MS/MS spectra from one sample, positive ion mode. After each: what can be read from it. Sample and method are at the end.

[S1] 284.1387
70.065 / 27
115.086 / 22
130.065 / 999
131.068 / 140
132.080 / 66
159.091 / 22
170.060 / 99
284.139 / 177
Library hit: cyclo(L-Trp-L-Pro); C16H17N3O2; [M+H]+; O=C1NC(Cc2c[nH]c3ccccc23)C(=O)N2CCCC12. (Organic acids and derivatives > Carboxylic acids and derivatives). RT = 585 s.
Fragment ions: 115.086 C5H11N2O+ loss of C11H7NO | 130.065 C9H8N+ indolylmethyl (quinolinium) | 132.080 C9H10N+ (*Cc1c[nH]c2ccccc12) | 159.091 C10H11N2+ tryptophan immonium | 170.060 C11H8NO+ loss of C5H10N2O | 284.139 C16H18N3O2+ (precursor)

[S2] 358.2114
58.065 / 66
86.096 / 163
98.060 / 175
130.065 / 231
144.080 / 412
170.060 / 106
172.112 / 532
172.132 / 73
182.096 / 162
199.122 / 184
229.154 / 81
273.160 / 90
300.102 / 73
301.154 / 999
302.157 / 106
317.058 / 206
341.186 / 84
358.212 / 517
Ion C20H28N3O3+, likely [M+H]+ of C20H27N3O3; structure open. RT = 583 s.
Fragment ions: 58.065 C3H8N+ | 86.096 C5H12N+ | 98.060 C5H8NO+ | 130.065 C9H8N+ | 144.080 C10H10N+ | 170.060 C11H8NO+ loss of C9H20N2O2 | 172.112 C12H14N+ loss of C8H14N2O3 | 172.132 C9H18NO2+ loss of C11H10N2O | 182.096 C13H12N+ loss of C7H16N2O3 | 199.122 C13H15N2+ loss of C7H13NO3 | 229.154 C11H21N2O3+ loss of C9H7N | 273.160 C16H21N2O2+ loss of C4H7NO | 301.154 C17H21N2O3+ loss of C3H7N | 341.186 C20H25N2O3+ loss of NH3 | 358.212 C20H28N3O3+ (precursor)

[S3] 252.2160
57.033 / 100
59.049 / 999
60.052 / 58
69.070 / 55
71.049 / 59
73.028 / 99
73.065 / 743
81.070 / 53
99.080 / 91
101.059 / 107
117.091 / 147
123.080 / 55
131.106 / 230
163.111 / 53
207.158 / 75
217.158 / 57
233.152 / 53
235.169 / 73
Ion C12H30NO4+, likely [M+NH4]+ of C12H26O4; structure open. Likely class: Organooxygen compounds. RT = 582 s.
Fragment ions: 57.033 C3H5O+ loss of C9H25NO3 | 59.049 C3H7O+ loss of C9H23NO3 | 69.070 C5H9+ loss of C7H21NO4 | 71.049 C4H7O+ loss of C8H23NO3 | 73.028 C3H5O2+ loss of C9H25NO2 | 73.065 C4H9O+ loss of C8H21NO3 | 81.070 C6H9+ loss of C6H21NO4 | 99.080 C6H11O+ loss of C6H19NO3 | 101.059 C5H9O2+ loss of C7H21NO2 | 117.091 C6H13O2+ loss of C6H17NO2 | 123.080 C8H11O+ loss of C4H19NO3 | 131.106 C7H15O2+ loss of C5H15NO2 | 207.158 C10H23O4+ loss of C2H7N

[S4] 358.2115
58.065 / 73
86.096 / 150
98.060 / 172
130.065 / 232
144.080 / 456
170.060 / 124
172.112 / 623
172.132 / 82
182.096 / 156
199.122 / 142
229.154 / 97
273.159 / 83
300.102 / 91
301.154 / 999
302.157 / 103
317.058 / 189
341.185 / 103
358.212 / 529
Ion C20H28N3O3+, likely [M+H]+ of C20H27N3O3; structure open. RT = 584 s.
Fragment ions: 58.065 C3H8N+ | 86.096 C5H12N+ | 98.060 C5H8NO+ | 130.065 C9H8N+ | 144.080 C10H10N+ | 170.060 C11H8NO+ loss of C9H20N2O2 | 172.112 C12H14N+ loss of C8H14N2O3 | 172.132 C9H18NO2+ loss of C11H10N2O | 182.096 C13H12N+ loss of C7H16N2O3 | 199.122 C13H15N2+ loss of C7H13NO3 | 229.154 C11H21N2O3+ loss of C9H7N | 273.159 C16H21N2O2+ loss of C4H7NO | 301.154 C17H21N2O3+ loss of C3H7N | 341.185 C20H25N2O3+ loss of NH3 | 358.212 C20H28N3O3+ (precursor)

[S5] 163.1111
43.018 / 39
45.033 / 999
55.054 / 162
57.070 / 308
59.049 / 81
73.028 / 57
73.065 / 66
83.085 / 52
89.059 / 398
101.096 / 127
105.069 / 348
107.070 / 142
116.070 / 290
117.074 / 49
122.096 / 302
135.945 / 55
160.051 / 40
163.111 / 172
Ion formula C11H15O+; adduct and structure open. Possibly formed in the source. RT = 582 s.
Fragment ions: 45.033 C2H5O+ loss of C9H10 | 55.054 C4H7+ loss of C7H8O | 57.070 C4H9+ loss of C7H6O | 59.049 C3H7O+ loss of C8H8 | 73.065 C4H9O+ loss of C7H6 | 83.085 C6H11+ loss of C5H4O | 105.069 C8H9+ loss of C3H6O | 163.111 C11H15O+ (precursor)

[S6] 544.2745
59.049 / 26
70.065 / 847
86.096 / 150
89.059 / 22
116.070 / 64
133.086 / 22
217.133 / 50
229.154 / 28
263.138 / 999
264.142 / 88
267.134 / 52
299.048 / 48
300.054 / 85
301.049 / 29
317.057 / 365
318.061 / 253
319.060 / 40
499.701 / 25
Ion C27H38N5O7+, likely [M+H]+ of C27H37N5O7; structure open. Likely class: Polypeptides. RT = 584 s.
Fragment ions: 70.065 C4H8N+ | 86.096 C5H12N+ | 116.070 C5H10NO2+ | 217.133 C13H17N2O+ | 263.138 C14H19N2O3+ | 267.134 C13H19N2O4+

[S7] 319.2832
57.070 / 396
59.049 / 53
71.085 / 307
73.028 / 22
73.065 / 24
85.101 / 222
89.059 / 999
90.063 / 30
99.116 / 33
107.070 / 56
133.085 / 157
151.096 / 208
C18H38O4, seen as [M+H]+. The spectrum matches Triethylene Glycol Monododecyl Ether, CCCCCCCCCCCCOCCOCCOCCO (MSI level 2). Chain, branch and double-bond positions are not determined. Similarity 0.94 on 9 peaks. RT = 585 s.
Fragment ions: 57.070 C4H9+ | 71.085 C5H11+ | 73.065 C4H9O+ | 85.101 C6H13+ | 99.116 C7H15+ | 107.070 C4H11O3+ | 151.096 C6H15O4+ loss of C12H24

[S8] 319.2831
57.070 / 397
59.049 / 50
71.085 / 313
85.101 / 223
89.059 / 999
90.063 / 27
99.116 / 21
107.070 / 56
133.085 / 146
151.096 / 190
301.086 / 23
Neutral formula C18H38O4 ([M+H]+); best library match Triethylene Glycol Monododecyl Ether, SMILES CCCCCCCCCCCCOCCOCCOCCO. The spectrum does not place double bonds or branches. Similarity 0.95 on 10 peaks. RT = 587 s.
Fragment ions: 57.070 C4H9+ | 71.085 C5H11+ | 85.101 C6H13+ | 99.116 C7H15+ | 107.070 C4H11O3+ | 151.096 C6H15O4+ loss of C12H24

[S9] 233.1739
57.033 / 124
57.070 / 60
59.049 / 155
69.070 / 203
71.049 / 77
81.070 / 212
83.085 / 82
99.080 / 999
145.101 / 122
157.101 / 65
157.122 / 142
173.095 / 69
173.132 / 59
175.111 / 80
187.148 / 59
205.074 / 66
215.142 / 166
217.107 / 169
Ion formula C12H25O4+; adduct and structure open. RT = 585 s.
Fragment ions: 57.033 C3H5O+ loss of C9H20O3 | 57.070 C4H9+ loss of C8H16O4 | 59.049 C3H7O+ loss of C9H18O3 | 69.070 C5H9+ loss of C7H16O4 | 71.049 C4H7O+ loss of C8H18O3 | 81.070 C6H9+ loss of C6H16O4 | 83.085 C6H11+ loss of C6H14O4 | 99.080 C6H11O+ loss of C6H14O3 | 145.101 C11H13+ loss of CH12O4 | 157.122 C9H17O2+ loss of C3H8O2

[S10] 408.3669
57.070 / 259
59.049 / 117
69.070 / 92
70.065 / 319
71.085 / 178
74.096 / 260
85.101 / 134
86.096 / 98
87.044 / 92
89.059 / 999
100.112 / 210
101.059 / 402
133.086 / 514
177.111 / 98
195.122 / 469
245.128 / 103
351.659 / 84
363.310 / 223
Ion formula C22H50NO5+; adduct and structure open. RT = 584 s.
Fragment ions: 57.070 C4H9+ | 59.049 C3H7O+ | 69.070 C5H9+ | 71.085 C5H11+ | 85.101 C6H13+ | 87.044 C4H7O2+ | 101.059 C5H9O2+ | 195.122 C8H19O5+

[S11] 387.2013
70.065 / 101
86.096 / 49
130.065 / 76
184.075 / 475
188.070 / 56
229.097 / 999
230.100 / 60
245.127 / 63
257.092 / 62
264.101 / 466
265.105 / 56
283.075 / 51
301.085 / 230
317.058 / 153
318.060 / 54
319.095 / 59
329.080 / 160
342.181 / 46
Formula C20H26N4O4 ([M+H]+), rings plus double bonds: 10. No structure assigned. RT = 583 s.
Fragment ions: 70.065 C4H8N+ | 86.096 C5H12N+ | 130.065 C9H8N+ | 184.075 C12H10NO+ | 188.070 C11H10NO2+ loss of C9H17N3O2 | 229.097 C13H13N2O2+ loss of C7H14N2O2 | 245.127 C14H17N2O2+ loss of C6H10N2O2 | 257.092 C14H13N2O3+ loss of C6H14N2O | 264.101 C17H14NO2+ loss of C3H13N3O2 | 342.181 C19H24N3O3+ loss of CH3NO

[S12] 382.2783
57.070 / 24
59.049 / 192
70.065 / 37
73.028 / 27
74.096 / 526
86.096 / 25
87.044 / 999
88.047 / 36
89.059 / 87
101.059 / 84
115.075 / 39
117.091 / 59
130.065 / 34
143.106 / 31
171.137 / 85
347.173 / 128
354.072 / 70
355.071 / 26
Ion formula C18H40NO7+; adduct and structure open. RT = 586 s.
Fragment ions: 59.049 C3H7O+ | 87.044 C4H7O2+ | 89.059 C4H9O2+ | 101.059 C5H9O2+ | 117.091 C6H13O2+ | 171.137 C10H19O2+

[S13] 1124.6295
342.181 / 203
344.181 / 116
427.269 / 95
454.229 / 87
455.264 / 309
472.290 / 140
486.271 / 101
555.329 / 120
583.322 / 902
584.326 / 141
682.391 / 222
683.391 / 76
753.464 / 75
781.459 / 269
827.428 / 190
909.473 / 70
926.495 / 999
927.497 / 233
No annotation. RT = 586 s

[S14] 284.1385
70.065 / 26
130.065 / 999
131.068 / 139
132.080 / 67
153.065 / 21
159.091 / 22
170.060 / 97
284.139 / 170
Level 2: cyclo(L-Trp-L-Pro) | C16H17N3O2 | [M+H]+ | O=C1NC(Cc2c[nH]c3ccccc23)C(=O)N2CCCC12. (Carboxylic acids and derivatives). RT = 585 s.
Fragment ions: 130.065 C9H8N+ indolylmethyl (quinolinium) | 132.080 C9H10N+ (*Cc1c[nH]c2ccccc12) | 153.065 C7H9N2O2+ (*C1NC(=O)C2CCCN2C1=O) | 159.091 C10H11N2+ tryptophan immonium | 170.060 C11H8NO+ loss of C5H10N2O | 284.139 C16H18N3O2+ (precursor)

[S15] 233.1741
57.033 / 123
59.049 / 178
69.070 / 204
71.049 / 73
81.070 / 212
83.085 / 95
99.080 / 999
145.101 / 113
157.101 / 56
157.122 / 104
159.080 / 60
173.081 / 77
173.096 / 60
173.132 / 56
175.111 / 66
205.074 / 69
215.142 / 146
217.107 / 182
Ion formula C12H25O4+; adduct and structure open. RT = 584 s.
Fragment ions: 57.033 C3H5O+ loss of C9H20O3 | 59.049 C3H7O+ loss of C9H18O3 | 69.070 C5H9+ loss of C7H16O4 | 71.049 C4H7O+ loss of C8H18O3 | 81.070 C6H9+ loss of C6H16O4 | 83.085 C6H11+ loss of C6H14O4 | 99.080 C6H11O+ loss of C6H14O3 | 145.101 C11H13+ loss of CH12O4 | 157.122 C9H17O2+ loss of C3H8O2

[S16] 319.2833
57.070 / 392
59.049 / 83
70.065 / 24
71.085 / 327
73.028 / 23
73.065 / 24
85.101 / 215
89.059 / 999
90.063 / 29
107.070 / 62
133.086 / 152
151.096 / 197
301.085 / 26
Level 2: Triethylene Glycol Monododecyl Ether | C18H38O4 | [M+H]+ | CCCCCCCCCCCCOCCOCCOCCO The spectrum does not place double bonds or branches. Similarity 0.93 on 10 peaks. RT = 586 s.
Fragment ions: 57.070 C4H9+ | 71.085 C5H11+ | 73.065 C4H9O+ | 85.101 C6H13+ | 107.070 C4H11O3+ | 151.096 C6H15O4+ loss of C12H24

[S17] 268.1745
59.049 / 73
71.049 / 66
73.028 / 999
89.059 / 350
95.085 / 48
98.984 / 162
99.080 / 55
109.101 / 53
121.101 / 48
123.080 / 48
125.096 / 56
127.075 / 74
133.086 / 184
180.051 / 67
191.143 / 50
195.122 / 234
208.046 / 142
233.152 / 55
Ion C11H26NO6+, likely [M+NH4]+ of C11H22O6; structure open. RT = 586 s.
Fragment ions: 59.049 C3H7O+ | 71.049 C4H7O+ loss of C7H19NO5 | 73.028 C3H5O2+ loss of C8H21NO4 | 89.059 C4H9O2+ loss of C7H17NO4 | 95.085 C7H11+ loss of C4H15NO6 | 99.080 C6H11O+ loss of C5H15NO5 | 109.101 C8H13+ loss of C3H13NO6 | 121.101 C9H13+ loss of C2H13NO6 | 123.080 C8H11O+ loss of C3H15NO5 | 125.096 C8H13O+ loss of C3H13NO5 | 127.075 C7H11O2+ loss of C4H15NO4 | 133.086 C6H13O3+ loss of C5H13NO3 | 195.122 C8H19O5+ loss of C3H7NO

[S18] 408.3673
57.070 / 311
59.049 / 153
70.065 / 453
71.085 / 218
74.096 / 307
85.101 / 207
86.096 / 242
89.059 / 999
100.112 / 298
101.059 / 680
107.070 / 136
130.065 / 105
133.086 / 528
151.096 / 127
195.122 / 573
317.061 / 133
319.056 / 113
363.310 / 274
Ion formula C22H50NO5+; adduct and structure open. RT = 584 s.
Fragment ions: 57.070 C4H9+ | 59.049 C3H7O+ | 71.085 C5H11+ | 85.101 C6H13+ | 101.059 C5H9O2+ | 107.070 C4H11O3+ | 151.096 C6H15O4+ | 195.122 C8H19O5+ | 363.310 C20H43O5+ loss of C2H7N

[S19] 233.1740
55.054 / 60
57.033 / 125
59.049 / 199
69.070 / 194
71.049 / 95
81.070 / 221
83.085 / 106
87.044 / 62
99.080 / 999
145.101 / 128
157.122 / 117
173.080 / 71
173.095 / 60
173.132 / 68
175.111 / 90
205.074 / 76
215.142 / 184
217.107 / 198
Ion formula C12H25O4+; adduct and structure open. RT = 585 s.
Fragment ions: 55.054 C4H7+ loss of C8H18O4 | 57.033 C3H5O+ loss of C9H20O3 | 59.049 C3H7O+ loss of C9H18O3 | 69.070 C5H9+ loss of C7H16O4 | 71.049 C4H7O+ loss of C8H18O3 | 81.070 C6H9+ loss of C6H16O4 | 83.085 C6H11+ loss of C6H14O4 | 87.044 C4H7O2+ loss of C8H18O2 | 99.080 C6H11O+ loss of C6H14O3 | 145.101 C11H13+ loss of CH12O4 | 157.122 C9H17O2+ loss of C3H8O2

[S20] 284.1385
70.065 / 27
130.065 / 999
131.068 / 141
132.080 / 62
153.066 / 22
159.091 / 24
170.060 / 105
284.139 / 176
Putatively cyclo(L-Trp-L-Pro) (C16H17N3O2, [M+H]+): O=C1NC(Cc2c[nH]c3ccccc23)C(=O)N2CCCC12. Compound class: Organic acids and derivatives / Carboxylic acids and derivatives. RT = 584 s.
Fragment ions: 130.065 C9H8N+ indolylmethyl (quinolinium) | 132.080 C9H10N+ (*Cc1c[nH]c2ccccc12) | 153.066 C7H9N2O2+ (*C1NC(=O)C2CCCN2C1=O) | 159.091 C10H11N2+ tryptophan immonium | 170.060 C11H8NO+ loss of C5H10N2O | 284.139 C16H18N3O2+ (precursor)

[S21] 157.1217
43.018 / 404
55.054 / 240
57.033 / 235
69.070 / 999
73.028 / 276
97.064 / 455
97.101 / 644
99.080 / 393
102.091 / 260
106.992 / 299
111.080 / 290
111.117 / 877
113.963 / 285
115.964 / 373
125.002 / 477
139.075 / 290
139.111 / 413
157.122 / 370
Ion C9H17O2+, likely [M+H]+ of C9H16O2; structure open. RT = 583 s.
Fragment ions: 43.018 C2H3O+ loss of C7H14O | 55.054 C4H7+ loss of C5H10O2 | 57.033 C3H5O+ loss of C6H12O | 69.070 C5H9+ loss of C4H8O2 | 73.028 C3H5O2+ loss of C6H12 | 97.064 C6H9O+ loss of C3H8O | 97.101 C7H13+ loss of C2H4O2 | 99.080 C6H11O+ loss of C3H6O | 111.080 C7H11O+ loss of C2H6O | 111.117 C8H15+ loss of CH2O2 | 139.111 C9H15O+ loss of H2O | 157.122 C9H17O2+ (precursor)

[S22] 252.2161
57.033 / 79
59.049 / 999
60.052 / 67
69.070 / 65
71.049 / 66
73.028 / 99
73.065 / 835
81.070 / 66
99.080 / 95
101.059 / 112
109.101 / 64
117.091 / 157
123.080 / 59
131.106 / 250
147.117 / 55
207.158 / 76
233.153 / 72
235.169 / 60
Ion C12H30NO4+, likely [M+NH4]+ of C12H26O4; structure open. Likely class: Organooxygen compounds. RT = 583 s.
Fragment ions: 57.033 C3H5O+ loss of C9H25NO3 | 59.049 C3H7O+ loss of C9H23NO3 | 69.070 C5H9+ loss of C7H21NO4 | 71.049 C4H7O+ loss of C8H23NO3 | 73.028 C3H5O2+ loss of C9H25NO2 | 73.065 C4H9O+ loss of C8H21NO3 | 81.070 C6H9+ loss of C6H21NO4 | 99.080 C6H11O+ loss of C6H19NO3 | 101.059 C5H9O2+ loss of C7H21NO2 | 109.101 C8H13+ loss of C4H17NO4 | 117.091 C6H13O2+ loss of C6H17NO2 | 123.080 C8H11O+ loss of C4H19NO3 | 131.106 C7H15O2+ loss of C5H15NO2 | 207.158 C10H23O4+ loss of C2H7N

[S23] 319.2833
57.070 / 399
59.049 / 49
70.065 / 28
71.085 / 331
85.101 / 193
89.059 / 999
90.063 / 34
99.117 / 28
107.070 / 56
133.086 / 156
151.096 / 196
C18H38O4, seen as [M+H]+. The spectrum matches Triethylene Glycol Monododecyl Ether, CCCCCCCCCCCCOCCOCCOCCO (MSI level 2). Chain isomers are possible. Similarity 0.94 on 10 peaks. RT = 584 s.
Fragment ions: 57.070 C4H9+ | 71.085 C5H11+ | 85.101 C6H13+ | 99.117 C7H15+ | 107.070 C4H11O3+ | 151.096 C6H15O4+ loss of C12H24

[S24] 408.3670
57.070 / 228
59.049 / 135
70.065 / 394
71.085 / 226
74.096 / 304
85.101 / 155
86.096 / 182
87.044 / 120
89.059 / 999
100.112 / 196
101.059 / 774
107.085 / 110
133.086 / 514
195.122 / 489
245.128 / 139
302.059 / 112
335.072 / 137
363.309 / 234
Ion formula C22H50NO5+; adduct and structure open. RT = 585 s.
Fragment ions: 57.070 C4H9+ | 59.049 C3H7O+ | 71.085 C5H11+ | 85.101 C6H13+ | 87.044 C4H7O2+ | 101.059 C5H9O2+ | 107.085 C8H11+ | 195.122 C8H19O5+ | 363.309 C20H43O5+ loss of C2H7N

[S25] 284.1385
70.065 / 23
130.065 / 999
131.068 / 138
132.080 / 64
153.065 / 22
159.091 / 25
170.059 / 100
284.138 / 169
Putatively cyclo(L-Trp-L-Pro) (C16H17N3O2, [M+H]+): O=C1NC(Cc2c[nH]c3ccccc23)C(=O)N2CCCC12. Belongs to Organic acids and derivatives > Carboxylic acids and derivatives. RT = 586 s.
Fragment ions: 130.065 C9H8N+ indolylmethyl (quinolinium) | 132.080 C9H10N+ (*Cc1c[nH]c2ccccc12) | 153.065 C7H9N2O2+ (*C1NC(=O)C2CCCN2C1=O) | 159.091 C10H11N2+ tryptophan immonium | 170.059 C11H8NO+ loss of C5H10N2O | 284.138 C16H18N3O2+ (precursor)

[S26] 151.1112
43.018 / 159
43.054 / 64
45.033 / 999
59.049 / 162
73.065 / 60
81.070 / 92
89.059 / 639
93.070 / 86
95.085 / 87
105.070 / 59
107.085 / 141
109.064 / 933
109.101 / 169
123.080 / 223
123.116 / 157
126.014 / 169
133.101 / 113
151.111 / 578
Ion formula C10H15O+; adduct and structure open. Possibly formed in the source. RT = 587 s.
Fragment ions: 43.018 C2H3O+ loss of C8H12 | 43.054 C3H7+ loss of C7H8O | 45.033 C2H5O+ loss of C8H10 | 59.049 C3H7O+ loss of C7H8 | 73.065 C4H9O+ loss of C6H6 | 81.070 C6H9+ loss of C4H6O | 93.070 C7H9+ loss of C3H6O | 95.085 C7H11+ loss of C3H4O | 105.070 C8H9+ loss of C2H6O | 107.085 C8H11+ loss of C2H4O | 109.064 C7H9O+ loss of C3H6 | 109.101 C8H13+ loss of C2H2O | 123.080 C8H11O+ loss of C2H4 | 123.116 C9H15+ loss of CO | 133.101 C10H13+ loss of H2O | 151.111 C10H15O+ (precursor)

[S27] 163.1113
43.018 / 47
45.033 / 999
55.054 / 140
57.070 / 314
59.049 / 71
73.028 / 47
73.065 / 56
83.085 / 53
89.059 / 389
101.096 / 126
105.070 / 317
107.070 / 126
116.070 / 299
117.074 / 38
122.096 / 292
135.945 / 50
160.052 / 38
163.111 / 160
Ion formula C11H15O+; adduct and structure open. Possibly formed in the source. RT = 581 s.
Fragment ions: 43.018 C2H3O+ loss of C9H12 | 45.033 C2H5O+ loss of C9H10 | 55.054 C4H7+ loss of C7H8O | 57.070 C4H9+ loss of C7H6O | 59.049 C3H7O+ loss of C8H8 | 73.065 C4H9O+ loss of C7H6 | 83.085 C6H11+ loss of C5H4O | 105.070 C8H9+ loss of C3H6O | 163.111 C11H15O+ (precursor)

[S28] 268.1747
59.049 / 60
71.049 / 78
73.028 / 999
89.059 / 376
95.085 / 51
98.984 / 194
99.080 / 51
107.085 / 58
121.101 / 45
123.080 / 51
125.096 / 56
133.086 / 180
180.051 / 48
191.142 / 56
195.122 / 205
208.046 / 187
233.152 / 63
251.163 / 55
Ion C11H26NO6+, likely [M+NH4]+ of C11H22O6; structure open. RT = 587 s.
Fragment ions: 59.049 C3H7O+ | 71.049 C4H7O+ loss of C7H19NO5 | 73.028 C3H5O2+ loss of C8H21NO4 | 89.059 C4H9O2+ loss of C7H17NO4 | 95.085 C7H11+ loss of C4H15NO6 | 99.080 C6H11O+ loss of C5H15NO5 | 107.085 C8H11+ loss of C3H15NO6 | 121.101 C9H13+ loss of C2H13NO6 | 123.080 C8H11O+ loss of C3H15NO5 | 125.096 C8H13O+ loss of C3H13NO5 | 133.086 C6H13O3+ loss of C5H13NO3 | 195.122 C8H19O5+ loss of C3H7NO

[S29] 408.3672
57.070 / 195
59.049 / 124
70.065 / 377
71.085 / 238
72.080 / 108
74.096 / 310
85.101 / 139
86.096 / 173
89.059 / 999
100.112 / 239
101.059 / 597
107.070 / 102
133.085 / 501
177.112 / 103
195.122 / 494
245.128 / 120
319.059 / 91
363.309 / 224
Ion formula C22H50NO5+; adduct and structure open. RT = 586 s.
Fragment ions: 57.070 C4H9+ | 59.049 C3H7O+ | 71.085 C5H11+ | 85.101 C6H13+ | 101.059 C5H9O2+ | 107.070 C4H11O3+ | 195.122 C8H19O5+ | 363.309 C20H43O5+ loss of C2H7N

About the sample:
Organism or sample type: Archangium primigenium
MS platform: Orbitrap Fusion
This injection: method: Orbitrap Fusion
Title: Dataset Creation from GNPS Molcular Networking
